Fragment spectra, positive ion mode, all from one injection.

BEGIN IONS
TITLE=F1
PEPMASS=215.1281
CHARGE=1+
67.0548 7 C5H7+
69.0704 9 C5H9+
71.0497 4 C4H7O+
95.0858 3
109.1014 100 C8H13+
110.1047 8
127.1117 39 C8H15O+ (loss of C3H4O3)
128.1152 3
133.1012 4 C10H13+ (loss of CH6O4)
155.1063 4
161.0958 4 C11H13O+ (loss of 3 H2O)
173.1173 8 C9H17O3+ (loss of C2H2O)
197.1170 10 C11H17O3+ (loss of H2O)
198.1111 4
END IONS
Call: Composition C11H19O4+; not identified further. (p = 1.00). Observed at 2.4 min.

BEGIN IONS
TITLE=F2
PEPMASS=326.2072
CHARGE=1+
70.0657 100 C4H8N+
72.0813 11 C4H10N+
84.0448 10 C4H6NO+
84.0812 24 C5H10N+
85.0289 7 C4H5O2+
86.0969 17 C5H12N+
110.0715 9 C5H8N3+
116.0708 10 C5H10NO2+
129.1023 10 C6H13N2O+
183.1490 7 C10H19N2O+
211.1436 13 C11H19N2O2+
213.1232 25 C10H17N2O3+
267.0835 7
326.2064 7 C16H28N3O4+ (precursor)
END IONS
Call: Ion C16H28N3O4+, likely [M+H]+ of C16H27N3O4; structure open. (p = 0.98). Observed at 1.9 min.
Possible structures for C16H27N3O4 [M+H]+ (probability): 0.21 Ile-Pro-Pro, CCC(C)C(N)C(=O)N1CCCC1C(=O)N1CCCC1C(=O)O | 0.20 Leu-Pro-Pro, CC(C)CC(N)C(=O)N1CCCC1C(=O)N1CCCC1C(=O)O | 0.59 none of these

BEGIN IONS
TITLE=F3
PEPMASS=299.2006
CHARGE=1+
67.0548 20 C5H7+
81.0703 25 C6H9+
85.0288 68 C4H5O2+
93.0702 22 C7H9+
95.0857 18 C7H11+
105.0700 23 C8H9+
109.1014 20 C8H13+
117.0699 17 C9H9+
129.0699 19 C10H9+
131.0854 19 C10H11+
143.0855 18 C11H11+
155.0853 24 C12H11+
169.1009 24 C13H13+
299.1999 100 C20H27O2+ (precursor)
END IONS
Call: Composition C20H27O2+; not identified further. (p = 1.00). Observed at 2.5 min.

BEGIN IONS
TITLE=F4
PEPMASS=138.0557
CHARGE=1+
65.0392 1
91.0547 1
92.0498 12 C6H6N+ (loss of CH2O2)
94.0404 2
94.0655 2
96.0447 1
110.0350 3
110.0603 1
119.0353 3
120.0444 100 C7H6NO+ (loss of H2O)
121.0479 9
136.0616 3
138.0548 3 C7H8NO2+ (precursor)
END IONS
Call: Composition C7H8NO2+; not identified further. (p = 1.00). Observed at 2.2 min.

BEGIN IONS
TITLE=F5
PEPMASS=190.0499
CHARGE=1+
91.0547 5 C7H7+ (loss of C3HNO3)
115.0541 5 C9H7+ (loss of CHNO3)
118.0652 69 C8H8N+ (loss of C2O3)
119.0686 18
142.0650 5
143.0730 12
144.0809 27
145.0839 9
146.0599 100 C9H8NO+ (loss of CO2)
147.0633 37
162.0550 5 C9H8NO2+ (loss of CO)
170.0599 10
171.0630 5
188.0706 27
END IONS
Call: Ion C10H8NO3+, likely [M+H]+ of C10H7NO3; structure open. (p = 0.93). Observed at 1.3 min.

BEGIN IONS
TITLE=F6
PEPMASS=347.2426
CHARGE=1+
67.0548 55 C5H7+
72.0813 55
79.0546 41 C6H7+
81.0703 83 C6H9+
91.0545 45 C7H7+
93.0701 62 C7H9+
95.0858 60 C7H11+
105.0700 56 C8H9+
107.0857 54 C8H11+
109.1013 64 C8H13+
121.0648 100 C8H9O+
121.1012 52 C9H13+
275.1998 39
293.2108 64 C18H29O3+ (loss of 3 H2O)
END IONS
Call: Ion C18H35O6+, likely [M+H]+ of C18H34O6; structure open. (p = 0.96). Observed at 2.6 min.

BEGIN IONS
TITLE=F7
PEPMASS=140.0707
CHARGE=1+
56.9429 24
56.9655 25
70.0656 29 C4H8N+ (loss of C3H2O2)
72.9376 28
74.0969 21
80.9454 26
94.0654 100 C6H8N+ (loss of CH2O2)
112.0758 21 C6H10NO+ (loss of CO)
113.9638 58
116.9660 70
121.0761 20
122.0601 27 C7H8NO+ (loss of H2O)
138.0475 20
140.0700 75 C7H10NO2+ (precursor)
END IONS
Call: Composition C7H10NO2+; not identified further. (p = 0.99). Observed at 1.3 min.

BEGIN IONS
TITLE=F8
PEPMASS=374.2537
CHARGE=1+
60.0814 11 C3H10N+
67.0548 11 C5H7+
69.0704 17 C5H9+
79.0547 10 C6H7+
81.0703 10 C6H9+
85.0288 24 C4H5O2+
93.0702 15 C7H9+
95.0858 8 C7H11+
97.0651 13 C6H9O+
107.0857 14 C8H11+
127.1117 8 C8H15O+
135.1168 25 C10H15+
153.1271 9 C10H17O+
374.2528 100 C19H36NO6+ (precursor)
END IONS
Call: acylcarnitine; CAR 12:1;O2; C19H35NO6; [M+H]+. Observed at 2.5 min.

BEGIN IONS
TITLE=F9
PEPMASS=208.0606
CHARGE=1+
67.0548 4
70.0657 5
84.0813 4
91.0545 4 C7H7+
105.0701 3
120.0809 5 C8H10N+ (loss of C2O4)
134.0600 5 C8H8NO+ (loss of C2H2O3)
136.0757 4 C8H10NO+ (loss of C2O3)
162.0548 100 C9H8NO2+ (loss of CH2O2)
163.0586 11
174.9848 5
184.9692 10
190.0497 7 C10H8NO3+ (loss of H2O)
208.0597 4 C10H10NO4+ (precursor)
END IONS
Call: Composition C10H10NO4+; not identified further. (p = 0.99). Observed at 1.8 min.

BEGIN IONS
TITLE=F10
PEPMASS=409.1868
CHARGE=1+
70.0657 49 C4H8N+
76.0221 11
83.0496 15 C5H7O+
84.0448 16 C4H6NO+
84.0812 18 C5H10N+
116.0167 9
118.0652 15 C8H8N+
144.0807 12 C10H10N+
146.0599 63 C9H8NO+
162.0217 14
188.0704 100 C11H10NO2+
189.0740 11
205.0970 45 C11H13N2O2+
279.1010 12
END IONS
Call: Composition C22H25N4O4+; not identified further. Likely class: Indoles and derivatives. (p = 1.00). Observed at 1.3 min.
Possible structures for C11H12N2O2 [2M+H]+ (probability): 0.30 Tryptophan, NC(Cc1c[nH]c2ccccc12)C(=O)O | 0.70 none of these

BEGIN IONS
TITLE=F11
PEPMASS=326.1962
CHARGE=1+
67.0548 8 C5H7+
69.0704 9 C5H9+
79.0548 7 C6H7+
81.0704 13 C6H9+
85.0288 100 C4H5O2+
93.0702 9 C7H9+
95.0858 11 C7H11+
105.0701 9 C8H9+
107.0858 8 C8H11+
109.1013 9 C8H13+
165.0907 27 C10H13O2+
183.1016 34 C10H15O3+
267.1219 18
326.1954 48 C17H28NO5+ (precursor)
END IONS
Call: [M+H]+ of CAR 10:3;O, C17H27NO5 (rule-based lipid annotation). Observed at 2.5 min.

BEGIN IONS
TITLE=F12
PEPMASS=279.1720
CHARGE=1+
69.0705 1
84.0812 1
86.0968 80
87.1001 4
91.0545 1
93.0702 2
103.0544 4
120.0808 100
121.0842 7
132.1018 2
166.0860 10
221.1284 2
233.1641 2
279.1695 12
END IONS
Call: Unassigned. Observed at 2.3 min.

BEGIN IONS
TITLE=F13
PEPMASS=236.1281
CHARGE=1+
70.0657 38 C4H8N+
72.0813 20 C4H10N+
84.0812 29 C5H10N+
86.0968 21 C5H12N+
91.0545 17 C7H7+
105.0700 17 C8H9+
119.0731 51 C8H9N+•
120.0810 69 C8H10N+
120.1019 34 C5H14NO2+
132.0807 50 C9H10N+
166.0861 27 C9H12NO2+ (loss of C4H6O)
190.1224 100 C12H16NO+ (loss of CH2O2)
192.1017 23 C11H14NO2+ (loss of C2H4O)
236.1274 36 C13H18NO3+ (precursor)
END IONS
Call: Ion C13H18NO3+, likely [M+H]+ of C13H17NO3; structure open. (p = 0.95). Observed at 1.3 min.
Possible structures for C13H17NO3 [M+H]+ (probability): 0.19 CC(=O)C(C)NC(Cc1ccccc1)C(=O)O (in silico) | 0.06 2-(3-oxobutylamino)-3-phenylpropanoic acid, CC(=O)CCNC(Cc1ccccc1)C(=O)O | 0.05 Phe-C4:0, CCCC(=O)NC(Cc1ccccc1)C(=O)O | 0.05 2-(2-methylpropanoylamino)-3-phenylpropanoic acid, CC(C)C(=O)NC(Cc1ccccc1)C(=O)O | 0.65 none of these

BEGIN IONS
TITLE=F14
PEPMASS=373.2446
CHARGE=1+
56.0502 8 C3H6N+
70.0657 54 C4H8N+
72.0813 17 C4H10N+
84.0448 26 C4H6NO+
84.0812 70 C5H10N+
86.0968 100 C5H12N+
102.0553 7 C4H8NO2+
116.0705 7 C5H10NO2+
129.1022 33 C6H13N2O+
130.0498 10 C5H8NO3+
130.0863 22 C6H12NO2+
147.1127 26 C6H15N2O2+
260.1969 7 C12H26N3O3+
373.2437 63 C17H33N4O5+ (precursor)
END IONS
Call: Ion C17H33N4O5+, likely [M+H]+ of C17H32N4O5; structure open. Likely class: Polypeptides. (p = 0.92). Observed at 1.7 min.

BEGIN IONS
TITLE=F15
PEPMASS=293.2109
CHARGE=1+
67.0548 73 C5H7+
79.0548 51 C6H7+
81.0704 73 C6H9+
91.0545 49 C7H7+
93.0702 62 C7H9+
95.0495 47 C6H7O+
95.0858 61 C7H11+
105.0701 39 C8H9+
107.0857 39 C8H11+
119.0855 38 C9H11+
137.0457 55
151.1116 42 C10H15O+
275.1992 48
293.2101 100 C18H29O3+ (precursor)
END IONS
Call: The ion is best explained as C18H29O3+. Observed at 2.5 min.

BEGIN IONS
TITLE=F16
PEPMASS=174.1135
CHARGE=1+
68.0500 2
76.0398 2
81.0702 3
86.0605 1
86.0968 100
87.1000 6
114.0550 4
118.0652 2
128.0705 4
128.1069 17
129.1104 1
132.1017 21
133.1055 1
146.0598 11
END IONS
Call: No confident match or formula. Observed at 2.3 min.

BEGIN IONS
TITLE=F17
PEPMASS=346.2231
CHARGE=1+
60.0815 11 C3H10N+
69.0704 8 C5H9+
70.0657 9 C4H8N+
81.0703 6 C6H9+
84.0812 3
85.0288 100 C4H5O2+
86.0321 6
86.0968 10 C5H12N+
95.0858 6 C7H11+
97.1015 6 C7H13+
139.1117 11 C9H15O+
241.1429 20 C13H21O4+
287.1478 3
346.2216 62 C17H32NO6+ (precursor)
END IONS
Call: Lipid: CAR 10:1;O2 (C17H31NO6, [M+H]+). Observed at 2.4 min.

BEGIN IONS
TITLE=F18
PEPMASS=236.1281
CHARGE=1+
56.9655 14
70.0656 28 C4H8N+
72.0813 15 C4H10N+
84.0812 24 C5H10N+
86.0969 15 C5H12N+
91.0545 17 C7H7+
105.0700 12 C8H9+
119.0730 48 C8H9N+•
120.0810 48 C8H10N+
120.1019 30 C5H14NO2+
132.0807 23 C9H10N+
166.0861 14 C9H12NO2+ (loss of C4H6O)
190.1224 100 C12H16NO+ (loss of CH2O2)
236.1275 37 C13H18NO3+ (precursor)
END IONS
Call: Ion C13H18NO3+, likely [M+H]+ of C13H17NO3; structure open. Likely class: Carboxylic acids and derivatives. (p = 0.95). Observed at 1.8 min.
Possible structures for C13H17NO3 [M+H]+ (probability): 0.14 CC(=O)C(C)NC(Cc1ccccc1)C(=O)O (in silico) | 0.07 2-(2-methylpropanoylamino)-3-phenylpropanoic acid, CC(C)C(=O)NC(Cc1ccccc1)C(=O)O | 0.07 Phe-C4:0, CCCC(=O)NC(Cc1ccccc1)C(=O)O | 0.72 none of these

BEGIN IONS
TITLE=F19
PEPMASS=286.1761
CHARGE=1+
57.0705 5 C4H9+
69.0706 6 C5H9+
70.0657 100 C4H8N+
72.0814 13 C4H10N+
84.0448 17 C4H6NO+
84.0812 25 C5H10N+
86.0969 24 C5H12N+
110.0716 5 C5H8N3+
113.0599 15 C6H9O2+
125.0420 6
127.0866 25 C6H11N2O+
129.1023 11 C6H13N2O+
155.0814 19 C7H11N2O2+
286.1768 7 C13H24N3O4+ (precursor)
END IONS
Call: Ion C13H24N3O4+, likely [M+H]+ of C13H23N3O4; structure open. (p = 0.94). Observed at 1.8 min.
Possible structures for C13H23N3O4 [M+H]+ (probability): 0.15 Gly-Pro-Ile, CCC(C)C(NC(=O)C1CCCN1C(=O)CN)C(=O)O | 0.10 Gly-Pro-Leu, CC(C)CC(NC(=O)C1CCCN1C(=O)CN)C(=O)O | 0.75 none of these

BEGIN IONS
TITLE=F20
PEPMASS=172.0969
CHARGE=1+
68.0500 35 C4H6N+
70.0657 17 C4H8N+
72.0449 24 C3H6NO+
72.0813 33 C4H10N+
84.0447 18 C4H6NO+ (loss of C4H8O2)
86.0604 16 C4H8NO+ (loss of C4H6O2)
86.0968 14 C5H12N+ (loss of C3H2O3)
89.0713 19
114.0550 100 C5H8NO2+ (loss of C3H6O)
126.0913 28 C7H12NO+ (loss of CH2O2)
128.0705 40 C6H10NO2+ (loss of C2H4O)
170.0598 16
170.0961 16
172.0968 29 C8H14NO3+ (precursor)
END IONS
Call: Ion C8H14NO3+, likely [M+H]+ of C8H13NO3; structure open. (p = 0.76). Observed at 1.3 min.

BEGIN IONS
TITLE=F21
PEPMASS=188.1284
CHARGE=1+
57.0706 12 C4H9+
67.0548 14 C5H7+
76.0398 91 C2H6NO2+
85.1016 25 C6H13+
91.0546 11 C7H7+ (loss of C2H11NO3)
95.0858 100 C7H11+ (loss of C2H7NO3)
105.0702 11 C8H9+ (loss of CH9NO3)
113.0962 20 C7H13O+ (loss of C2H5NO2)
119.0855 9
128.0707 10 C6H10NO2+ (loss of C3H8O)
131.0856 9
142.1227 13 C8H16NO+ (loss of CH2O2)
145.1010 9
146.0601 9
END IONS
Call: Ion C9H18NO3+, likely [M+H]+ of C9H17NO3; structure open. (p = 0.88). Observed at 2.5 min.

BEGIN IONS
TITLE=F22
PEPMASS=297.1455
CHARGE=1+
70.0657 8 C4H8N+
81.0340 21 C5H5O+
84.0812 8 C5H10N+
99.0443 6 C5H7O2+
120.0809 12 C8H10N+
134.0964 7 C9H12N+
147.0914 45 C9H11N2+
163.0863 49 C9H11N2O+
175.0864 100 C10H11N2O+
176.0901 10
205.0969 10 C11H13N2O2+ (loss of C3H8O3)
215.1175 6 C13H15N2O+ (loss of CH6O4)
279.1333 26 C14H19N2O4+ (loss of H2O)
297.1440 85 C14H21N2O5+ (precursor)
END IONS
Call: Ion C14H21N2O5+, likely [M+H]+ of C14H20N2O5; structure open. Likely class: Benzimidazoles. (p = 0.94). Observed at 2.3 min.
Possible structures for C14H20N2O5 [M+H]+ (probability): 0.16 Cc1cc2[nH]c(=O)n(CC(O)C(O)C(O)CO)c2cc1C (in silico) | 0.84 none of these

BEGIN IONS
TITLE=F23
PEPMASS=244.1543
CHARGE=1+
60.0814 6 C3H10N+
83.0496 6 C5H7O+
84.0813 4 C5H10N+
85.0288 100 C4H5O2+
86.0321 3
86.0968 4
101.0600 2 C5H9O2+
112.0507 4
113.0347 2
125.0597 2
185.0807 14 C9H13O4+ (loss of C3H9N)
187.0965 3
228.1224 2
244.1538 20 C12H22NO4+ (precursor)
END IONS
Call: CAR 5:1, C12H22NO4, [M]+ (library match). Class: acylcarnitine. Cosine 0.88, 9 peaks. Observed at 1.8 min.

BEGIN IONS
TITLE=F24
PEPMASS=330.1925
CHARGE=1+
60.0814 19 C3H10N+
70.0657 33 C4H8N+
72.0813 10 C4H10N+
81.0703 19 C6H9+
84.0812 9 C5H10N+
85.0288 78 C4H5O2+
86.0968 18 C5H12N+
95.0858 15 C7H11+
109.0650 6 C7H9O+
123.0804 65 C8H11O+
136.0755 7 C8H10NO+
151.0752 81 C9H11O2+
152.0787 8
330.1902 100 C16H28NO6+ (precursor)
END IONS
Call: Fragments are those of a acylcarnitine. Mass fits CAR 9:2;O2, C16H27NO6, as [M+H]+. The places of the oxygens and of any double bond are not determined. Observed at 2.2 min.

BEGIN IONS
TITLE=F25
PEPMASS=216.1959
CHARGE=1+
55.0549 72 C4H7+
57.0706 31 C4H9+
69.0704 70 C5H9+
81.0703 57 C6H9+
83.0859 77 C6H11+
93.0702 29 C7H9+
95.0858 43 C7H11+
97.1015 52 C7H13+
107.0857 42 C8H11+
121.1012 34 C9H13+ (loss of C3H13NO2)
163.1479 100 C12H19+ (loss of 2 H2O + NH3)
181.1584 66 C12H21O+ (loss of H2O + NH3)
198.1122 32
198.1851 37 C12H24NO+ (loss of H2O)
END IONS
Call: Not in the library, but it fragments like 12-Hydroxy lauric acid (O=C(O)CCCCCCCCCCCO) offset by -0.9840 = +HN -O. Ion C12H26NO2+, neutral C12H25NO2. Most simply O replaced by NH (such as acid to amide), position undetermined. The formula is firmer than the structure. Observed at 2.6 min.

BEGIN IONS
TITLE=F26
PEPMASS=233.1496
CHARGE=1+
56.0501 14 C3H6N+
70.0657 60 C4H8N+
71.0497 13 C4H7O+
72.0813 39 C4H10N+
74.0606 51 C3H8NO+
81.0704 10 C6H9+
84.0812 21 C5H10N+
86.0968 100 C5H12N+
91.0545 10 C7H7+
105.0701 13 C8H9+
132.1019 11 C6H14NO2+
142.0864 10 C7H12NO2+ (loss of C3H9NO2)
214.1072 26
233.1497 14 C10H21N2O4+ (precursor)
END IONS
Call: Ion C10H21N2O4+, likely [M+H]+ of C10H20N2O4; structure open. Likely class: Carboxylic acids and derivatives. (p = 0.82). Observed at 1.7 min.
Possible structures for C10H20N2O4 [M+H]+ (probability): 0.06 Threonylleucine, CC(C)CC(NC(=O)C(N)C(C)O)C(=O)O | 0.05 Thr-Ile, CCC(C)C(NC(=O)C(N)C(C)O)C(=O)O | 0.89 none of these

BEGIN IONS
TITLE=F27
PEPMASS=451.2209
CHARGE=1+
70.0657 8 C4H8N+
72.0813 3
84.0812 4
86.0968 29 C5H12N+
103.0544 2
120.0808 100 C8H10N+
121.0842 8
129.1022 2
143.1178 13 C7H15N2O+
171.1126 4
273.1590 3
281.1125 23 C13H17N2O5+
282.1158 3
318.1804 3
END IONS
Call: Ion C21H31N4O7+, likely [M+H]+ of C21H30N4O7; structure open. Likely class: Polypeptides. (p = 0.99). Observed at 2.3 min.

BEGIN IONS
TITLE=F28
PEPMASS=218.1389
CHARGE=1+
69.0706 14 C5H9+
70.0655 13 C4H8N+
86.0968 100 C5H12N+
90.0553 19 C3H8NO2+
91.0545 19 C7H7+
105.0700 18 C8H9+
109.1011 16 C8H13+
117.0698 16 C9H9+
119.0856 14 C9H11+ (loss of CH9NO4)
131.0857 19
132.1018 14 C6H14NO2+ (loss of C4H6O2)
159.1165 15
172.1330 43 C9H18NO2+ (loss of CH2O2)
200.1281 42 C10H18NO3+ (loss of H2O)
END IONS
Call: Composition C10H20NO4+; not identified further. Likely class: Carboxylic acids and derivatives. (p = 0.99). Observed at 2.4 min.

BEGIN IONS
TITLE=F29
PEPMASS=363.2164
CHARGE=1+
93.0702 16 C7H9+
97.0650 25 C6H9O+
105.0701 22 C8H9+
107.0857 15 C8H11+
109.0649 15 C7H9O+
121.0648 57 C8H9O+
123.0804 29 C8H11O+
145.1009 14 C11H13+
159.1166 16 C12H15+
281.1893 18 C20H25O+ (loss of CH6O4)
309.1841 26
327.1949 14 C21H27O3+ (loss of 2 H2O)
345.2050 28
363.2156 100 C21H31O5+ (precursor)
END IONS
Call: Ion C21H31O5+, likely [M+H]+ of C21H30O5; structure open. Likely class: Steroids and steroid derivatives. (p = 0.99). Observed at 2.5 min.
Possible structures for C21H30O5 [M+H]+ (probability): 0.13 Hydrocortisone, CC12CCC(=O)C=C1CCC1C2C(O)CC2(C)C1CCC2(O)C(=O)CO | 0.07 6-Hydroxycorticosterone, CC12CCC(=O)C=C1C(O)CC1C2C(O)CC2(C)C(C(=O)CO)CCC12 | 0.06 CC12CCC(=O)C=C1CCC1C2C(O)CC2(C=O)C(C(O)CO)CCC12 | 0.05 CC12CCC(=O)C=C1CCC1C2C(O)CC2(C)C(C(=O)C(O)O)CCC12 | 0.69 none of these

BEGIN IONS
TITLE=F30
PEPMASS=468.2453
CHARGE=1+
70.0657 100 C4H8N+
72.0813 7 C4H10N+
84.0449 9 C4H6NO+
84.0812 17 C5H10N+
86.0967 6 C5H12N+
112.0509 6 C4H6N3O+
116.0707 11 C5H10NO2+
127.0864 17 C6H11N2O+
152.0563 7
155.0812 20 C7H11N2O2+
171.1126 8 C8H15N2O2+
335.1700 9
353.1809 12
468.2446 22 C21H34N5O7+ (precursor)
END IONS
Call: Ion C21H34N5O7+, likely [M+H]+ of C21H33N5O7; structure open. Likely class: Polypeptides. (p = 0.95). Observed at 1.8 min.
Possible structures for C21H33N5O7 [M+H]+ (probability): 0.19 CC(O)C(NC(=O)C1CCCN1C(=O)CNC(=O)C1CCCN1)C(=O)N1CCCC1C(=O)O (in silico) | 0.81 none of these

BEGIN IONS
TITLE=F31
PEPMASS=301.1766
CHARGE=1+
70.0657 37 C4H8N+
81.0704 6 C6H9+
86.0968 42 C5H12N+
93.0702 6 C7H9+
95.0858 5 C7H11+
116.0707 100 C5H10NO2+
158.1173 28 C8H16NO2+
180.1017 5 C10H14NO2+
186.1125 5 C9H16NO3+
227.1172 5
241.0961 8
255.1123 23
256.0944 11
283.1070 10
END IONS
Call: Ion C14H25N2O5+, likely [M+H]+ of C14H24N2O5; structure open. Likely class: Carboxylic acids and derivatives. (p = 0.92). Observed at 2.4 min.

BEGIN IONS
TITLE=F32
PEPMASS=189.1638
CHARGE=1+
67.0548 21 C5H7+
79.0547 20 C6H7+
91.0546 89 C7H7+ (loss of C7H14)
93.0702 15 C7H9+ (loss of C7H12)
95.0857 18 C7H11+ (loss of C7H10)
105.0701 86 C8H9+ (loss of C6H12)
107.0493 21
107.0857 14 C8H11+ (loss of C6H10)
117.0699 21 C9H9+ (loss of C5H12)
119.0856 100 C9H11+ (loss of C5H10)
131.0855 19 C10H11+ (loss of C4H10)
133.1011 60 C10H13+ (loss of C4H8)
147.1168 17 C11H15+ (loss of C3H6)
189.1636 84 C14H21+ (precursor)
END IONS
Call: Composition C14H21+; not identified further. (p = 1.00). Observed at 2.6 min.

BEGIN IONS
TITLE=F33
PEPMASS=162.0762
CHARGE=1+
56.0502 18 C3H6N+
57.0705 28 C4H9+
60.0814 39 C3H10N+
72.0813 23 C4H10N+ (loss of C2H2O4)
76.0398 18 C2H6NO2+ (loss of C4H6O2)
84.0448 100 C4H6NO+ (loss of C2H6O3)
84.9601 32
85.0288 41 C4H5O2+ (loss of C2H7NO2)
102.0916 21
103.0392 61 C4H7O3+ (loss of C2H5NO)
116.0706 51 C5H10NO2+ (loss of CH2O2)
117.0547 18 C5H9O3+ (loss of CH3NO)
118.0653 40
139.9820 19
END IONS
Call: Ion C6H12NO4+, likely [M+H]+ of C6H11NO4; structure open. (p = 0.93). Observed at 1.4 min.
Possible structures for C6H11NO4 [M+H]+ (probability): 0.20 Glutamic acid gamma methyl ester, COC(=O)CCC(N)C(=O)O | 0.03 3-aminoadipic acid, NC(CCC(=O)O)CC(=O)O | 0.77 none of these

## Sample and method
Species: Mus musculus
Mass spectrometer: Q Exactive Plus
Strain: C3H/HeJ
Material: liver
Health: acute Chagas disease
Time: 17 days after infection
Method: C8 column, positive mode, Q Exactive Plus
Treatment: infected, vehicle (water)
Dataset: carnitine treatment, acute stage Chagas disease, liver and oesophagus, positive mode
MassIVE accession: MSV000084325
